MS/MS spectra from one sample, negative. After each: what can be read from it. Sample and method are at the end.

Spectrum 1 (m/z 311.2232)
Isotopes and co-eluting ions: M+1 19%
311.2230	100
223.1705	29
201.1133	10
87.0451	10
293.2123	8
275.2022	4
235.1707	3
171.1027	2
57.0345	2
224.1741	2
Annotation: The ion is C18H31O4-. Likely class: Fatty Acyls. RT 748 s. Energy setting: 30.

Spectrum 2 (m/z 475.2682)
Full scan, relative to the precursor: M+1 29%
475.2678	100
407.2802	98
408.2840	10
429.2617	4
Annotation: The ion is C25H40NaO7-. This ion alone may not settle the call. RT 737 s. Energy setting: 30.

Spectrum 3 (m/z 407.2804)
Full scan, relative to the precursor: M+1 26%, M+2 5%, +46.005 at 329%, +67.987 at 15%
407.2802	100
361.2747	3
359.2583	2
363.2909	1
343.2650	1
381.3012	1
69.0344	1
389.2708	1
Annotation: The ion is C24H39O5-. Likely class: Steroids and steroid derivatives. RT 589 s. Energy setting: 30.

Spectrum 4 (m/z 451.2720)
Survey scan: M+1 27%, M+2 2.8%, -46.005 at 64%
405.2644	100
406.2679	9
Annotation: The ion is C25H39O7-. Likely class: Steroids and steroid derivatives. RT 709 s. Energy setting: 30.

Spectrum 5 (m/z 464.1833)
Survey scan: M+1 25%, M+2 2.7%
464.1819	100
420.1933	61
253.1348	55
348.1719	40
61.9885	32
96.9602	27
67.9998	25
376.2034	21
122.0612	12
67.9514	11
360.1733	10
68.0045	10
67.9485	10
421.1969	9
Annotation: Fragment formulas: 420.1933 C24H26N3O4-, 348.1719 C21H22N3O2-, 253.1348 C16H17N2O-. The ion is C25H26N3O6-. Likely class: Tetrapyrroles and derivatives. RT 683 s. Energy setting: 30.

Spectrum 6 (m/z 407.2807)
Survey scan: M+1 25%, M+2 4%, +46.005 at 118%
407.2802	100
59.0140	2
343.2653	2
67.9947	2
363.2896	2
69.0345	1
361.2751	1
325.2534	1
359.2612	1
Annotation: The ion is C24H39O5-. Likely class: Steroids and steroid derivatives. RT 688 s. Energy setting: 30.

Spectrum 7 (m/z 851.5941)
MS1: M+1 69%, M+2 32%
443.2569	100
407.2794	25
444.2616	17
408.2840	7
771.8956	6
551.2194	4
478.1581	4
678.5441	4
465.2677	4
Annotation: No annotation. RT 734 s. Energy setting: 30.

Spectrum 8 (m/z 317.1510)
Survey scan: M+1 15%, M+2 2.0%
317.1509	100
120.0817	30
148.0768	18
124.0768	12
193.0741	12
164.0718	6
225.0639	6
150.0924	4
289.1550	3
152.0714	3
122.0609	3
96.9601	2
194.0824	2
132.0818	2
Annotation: Fragments: 164.0718 C9H10NO2-, 148.0768 C9H10NO-, 124.0768 C7H10NO-, 120.0817 C8H10N-. Tentative composition C17H21N2O4-. RT 520 s. Energy setting: 30.

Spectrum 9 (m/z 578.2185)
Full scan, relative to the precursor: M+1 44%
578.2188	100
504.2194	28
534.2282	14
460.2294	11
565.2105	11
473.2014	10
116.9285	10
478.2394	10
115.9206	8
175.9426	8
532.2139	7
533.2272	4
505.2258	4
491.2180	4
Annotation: Unknown. RT 780 s. Energy setting: 30.

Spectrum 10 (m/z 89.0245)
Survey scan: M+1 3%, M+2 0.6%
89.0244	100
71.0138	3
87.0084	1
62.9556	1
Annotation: The ion is C3H5O3-. Possibly formed in the source. RT 551 s. Energy setting: 30.

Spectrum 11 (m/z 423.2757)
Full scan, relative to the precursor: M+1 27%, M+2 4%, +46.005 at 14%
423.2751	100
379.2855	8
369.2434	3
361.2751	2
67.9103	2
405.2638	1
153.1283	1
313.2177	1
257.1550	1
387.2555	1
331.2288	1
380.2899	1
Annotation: The ion is C24H39O6-. Likely class: Steroids and steroid derivatives. RT 701 s. Energy setting: 30.

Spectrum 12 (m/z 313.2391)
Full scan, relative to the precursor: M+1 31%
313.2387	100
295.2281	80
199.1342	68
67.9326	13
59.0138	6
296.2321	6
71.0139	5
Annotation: The ion is C18H33O4-. RT 782 s. Energy setting: 30.

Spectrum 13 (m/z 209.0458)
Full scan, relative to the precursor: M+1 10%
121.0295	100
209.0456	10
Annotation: The ion is C10H9O5-. RT 475 s. Energy setting: 30.

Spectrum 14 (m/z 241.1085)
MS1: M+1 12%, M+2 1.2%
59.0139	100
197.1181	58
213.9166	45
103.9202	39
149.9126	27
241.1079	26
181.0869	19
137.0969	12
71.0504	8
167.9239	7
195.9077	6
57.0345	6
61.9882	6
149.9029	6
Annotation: Fragment formulas: 197.1181 C11H17O3-, 181.0869 C10H13O3-, 137.0969 C9H13O-, 59.0139 C2H3O2-. The ion is C12H17O5-. RT 521 s. Energy setting: 30.

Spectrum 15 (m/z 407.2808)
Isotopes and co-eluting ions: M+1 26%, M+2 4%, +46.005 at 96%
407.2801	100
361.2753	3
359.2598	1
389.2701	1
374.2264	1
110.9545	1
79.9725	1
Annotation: The ion is C24H39O5-. RT 654 s. Energy setting: 30.

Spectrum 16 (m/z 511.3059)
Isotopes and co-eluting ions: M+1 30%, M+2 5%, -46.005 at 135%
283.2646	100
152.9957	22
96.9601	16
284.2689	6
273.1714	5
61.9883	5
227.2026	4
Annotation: [M-H]- of LPG 18:0, C24H49O9P (rule-based lipid annotation). Branching and the place of the chain on the backbone are not determined. RT 761 s. Energy setting: 30.

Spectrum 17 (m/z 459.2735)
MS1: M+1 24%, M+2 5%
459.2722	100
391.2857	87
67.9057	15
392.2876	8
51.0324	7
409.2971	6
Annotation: The ion is C25H40NaO6-. This ion alone may not settle the call. RT 746 s. Energy setting: 30.

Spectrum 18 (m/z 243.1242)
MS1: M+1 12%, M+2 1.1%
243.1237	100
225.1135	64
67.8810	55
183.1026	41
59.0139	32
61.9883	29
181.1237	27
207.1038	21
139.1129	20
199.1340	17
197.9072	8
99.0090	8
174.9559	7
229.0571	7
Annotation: Peaks explained: 225.1135 C12H17O4-, 199.1340 C11H19O3-, 183.1026 C10H15O3-, 181.1237 C11H17O2-, 139.1129 C9H15O-, 59.0139 C2H3O2-. The ion is C12H19O5-. RT 499 s. Energy setting: 30.

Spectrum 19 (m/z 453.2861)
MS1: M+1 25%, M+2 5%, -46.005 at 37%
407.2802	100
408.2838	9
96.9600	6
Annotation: The ion is C25H41O7-. Likely class: Steroids and steroid derivatives. RT 749 s. Energy setting: 30.

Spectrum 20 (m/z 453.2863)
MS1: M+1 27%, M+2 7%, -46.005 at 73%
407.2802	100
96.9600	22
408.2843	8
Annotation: The ion is C25H41O7-. Likely class: Steroids and steroid derivatives. RT 765 s. Energy setting: 30.

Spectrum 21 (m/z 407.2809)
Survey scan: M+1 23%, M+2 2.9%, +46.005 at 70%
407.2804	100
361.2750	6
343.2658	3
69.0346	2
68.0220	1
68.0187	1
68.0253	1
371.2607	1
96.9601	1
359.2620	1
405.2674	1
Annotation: Fragment formulas: 361.2750 C23H37O3-, 69.0346 C4H5O-. The ion is C24H39O5-. Likely class: Steroids and steroid derivatives. RT 574 s. Energy setting: 30.

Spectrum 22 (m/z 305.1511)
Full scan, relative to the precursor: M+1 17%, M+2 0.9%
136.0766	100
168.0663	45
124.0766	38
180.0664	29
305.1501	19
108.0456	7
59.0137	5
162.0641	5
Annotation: Main product ions: 180.0664 C9H10NO3-, 168.0663 C8H10NO3-, 136.0766 C8H10NO-, 124.0766 C7H10NO-, 108.0456 C6H6NO-, 59.0137 C2H3O2-. The ion is C16H21N2O4-. RT 455 s. Energy setting: 30.

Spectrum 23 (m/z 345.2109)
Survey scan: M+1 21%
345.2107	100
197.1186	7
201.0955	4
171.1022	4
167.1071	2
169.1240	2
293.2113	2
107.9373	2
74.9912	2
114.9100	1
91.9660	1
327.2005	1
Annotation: Fragment formulas: 201.0955 C10H17O2S-, 197.1186 C11H17O3-, 171.1022 C9H15O3-, 167.1071 C10H15O2-. Ion C18H33O4S-, likely [M-H]- of C18H34O4S; structure open. Likely class: Fatty Acyls. RT 758 s. Energy setting: 30.

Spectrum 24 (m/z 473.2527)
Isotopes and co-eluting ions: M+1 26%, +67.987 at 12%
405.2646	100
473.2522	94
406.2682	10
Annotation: The ion is C25H38NaO7-. This ion alone may not settle the call. RT 706 s. Energy setting: 30.

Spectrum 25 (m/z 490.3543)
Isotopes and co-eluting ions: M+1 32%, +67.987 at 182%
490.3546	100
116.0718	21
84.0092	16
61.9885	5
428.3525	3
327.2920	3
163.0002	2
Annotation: The ion is C29H48NO5-. Likely class: Steroids and steroid derivatives. RT 713 s. Energy setting: 30.

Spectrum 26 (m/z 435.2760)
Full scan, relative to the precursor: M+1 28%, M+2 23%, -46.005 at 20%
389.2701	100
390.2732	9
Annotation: The ion is C25H39O6-. Likely class: Steroids and steroid derivatives. RT 770 s. Energy setting: 30.

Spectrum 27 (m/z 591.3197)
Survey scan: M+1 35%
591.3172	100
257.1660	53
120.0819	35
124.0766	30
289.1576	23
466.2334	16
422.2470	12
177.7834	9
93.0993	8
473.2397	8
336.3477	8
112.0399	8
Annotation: Fragment formulas: 466.2334 C26H32N3O5-, 257.1660 C16H21N2O-, 124.0766 C7H10NO-, 120.0819 C8H10N-. Ion C33H43N4O6-, likely [M-H]- of C33H44N4O6; structure open. Likely class: Tetrapyrroles and derivatives. RT 737 s. Energy setting: 30.
Candidates for C33H44N4O6 [M-H]-, with the chance of each: 30% Urobilinogen, CCC1=C(C)C(Cc2[nH]c(Cc3[nH]c(CC4NC(=O)C(C)=C4CC)c(C)c3CCC(=O)O)c(CCC(=O)O)c2C)NC1=O; 6% CCC1=C(C)C(Cc2[nH]c(Cc3[nH]c(CC4NC(=O)C(CC)=C4C)c(C)c3CCC(=O)O)c(CCC(=O)O)c2C)NC1=O; 64% something else

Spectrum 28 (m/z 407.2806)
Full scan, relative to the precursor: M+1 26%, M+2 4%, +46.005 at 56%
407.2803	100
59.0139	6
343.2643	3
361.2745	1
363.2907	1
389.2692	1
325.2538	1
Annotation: Fragments: 389.2692 C24H37O4-, 363.2907 C23H39O3-, 361.2745 C23H37O3-, 343.2643 C23H35O2-, 325.2538 C23H33O-, 59.0139 C2H3O2-. The ion is C24H39O5-. Likely class: Steroids and steroid derivatives. RT 620 s. Energy setting: 30.

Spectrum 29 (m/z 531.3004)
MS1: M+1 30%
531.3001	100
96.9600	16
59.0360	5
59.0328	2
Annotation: Ion C27H47O8S-, likely [M-H]- of C27H48O8S; structure open. Likely class: Steroids and steroid derivatives. RT 688 s. Energy setting: 30.
Candidates for C27H48O8S [M-H]-, with the chance of each: 15% CC(C)C(O)CCC(C)C1CC(OS(=O)(=O)O)C2C3CC(O)C4(O)CC(O)CCC4(C)C3CCC12C; 9% 5b-Cyprinol sulfate, CC(CCCC(CO)COS(=O)(=O)O)C1CCC2C3C(O)CC4CC(O)CCC4(C)C3CC(O)C12C; 7% CC(C)CCCC(C)C1C(OS(=O)(=O)O)C(O)C2C3CC(O)C4(O)CC(O)CCC4(C)C3CCC21C; 4% CC(CCCC(C)C1CC(O)C2C3CC(O)C4(O)CC(O)CCC4(C)C3CCC12C)COS(=O)(=O)O; 4% CC(CO)CCCC(C)C1CC(OS(=O)(=O)O)C2C3CC(O)C4(O)CC(O)CCC4(C)C3CCC12C; 61% something else

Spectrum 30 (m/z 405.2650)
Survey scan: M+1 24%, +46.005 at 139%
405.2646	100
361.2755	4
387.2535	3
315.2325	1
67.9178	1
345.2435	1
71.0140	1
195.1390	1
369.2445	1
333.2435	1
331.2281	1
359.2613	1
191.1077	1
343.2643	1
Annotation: The ion is C24H37O5-. RT 722 s. Energy setting: 30.

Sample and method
Acquired on: Thermo Scientific Q Exactive Plus
Repository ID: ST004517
